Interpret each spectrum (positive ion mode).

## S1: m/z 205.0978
118.0658 <15> [C8H8N+]
132.0816 <4> [C9H10N+]
144.0812 <12> [C10H10N+]
146.0607 <39> [C9H8NO+]
147.0636 <4>
159.0920 <6> [C10H11N2+]
170.0610 <5> [C11H8NO+]
188.0715 <100> [C11H10NO2+]
189.0750 <10>
205.0982 <9> [C11H13N2O2+ (precursor)]
Interpretation: Tryptophan, C11H12N2O2, [M+H]+, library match (level 2). SMILES [nH]1cc(CC(N)C(=O)O)c2ccccc12 Could also be O=C(O)CNCc1c[nH]c2ccccc12. Belongs to Organoheterocyclic compounds / Indoles and derivatives. Retention time: 247 s.

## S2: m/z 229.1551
84.0807 <7> [C5H10N+]
86.0977 <61> [C5H12N+]
87.1000 <11>
110.0720 <5>
116.0719 <100> [C5H10NO2+]
127.0290 <4>
146.1072 <5>
186.9546 <9>
189.9583 <4>
229.1551 <70> [C11H21N2O3+ (precursor)]
Interpretation: Ion C11H21N2O3+, likely [M+H]+ of C11H20N2O3; structure open. Likely class: Carboxylic acids and derivatives. Estimated probability 0.93. Retention time: 251 s.
Chance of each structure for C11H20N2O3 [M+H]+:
  H-Ile-Pro-OH, CCC(C)C(N)C(=O)N1CCCC1C(=O)O 12%
  Leucylproline, CC(C)CC(N)C(=O)N1CCCC1C(=O)O 10%
  something else 78%

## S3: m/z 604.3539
87.0450 <5> [C4H7O2+]
89.0612 <22>
99.0440 <6> [C5H7O2+]
111.0440 <5> [C6H7O2+]
133.0874 <13> [C6H13O3+]
155.0707 <9> [C8H11O3+]
587.3287 <100> [C26H51O14+]
588.3352 <21>
589.3387 <6>
604.3549 <53> [C26H54NO14+ (precursor)]
Interpretation: Ion C26H54NO14+, likely [M+NH4]+ of C26H50O14; structure open. Estimated probability 0.93. Retention time: 253 s.

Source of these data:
Source: Mus musculus
MS platform: maXis 4G
Preparation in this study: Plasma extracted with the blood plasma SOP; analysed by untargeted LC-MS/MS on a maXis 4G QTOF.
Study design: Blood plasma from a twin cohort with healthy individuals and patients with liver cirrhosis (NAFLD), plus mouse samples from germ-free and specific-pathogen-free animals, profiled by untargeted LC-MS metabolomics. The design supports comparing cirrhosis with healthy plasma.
Group: germ-free mouse
Data set: Nobel twin study blood plasma
Keywords: blood, serum, twins, NAFLD, Cirrhosis
MassIVE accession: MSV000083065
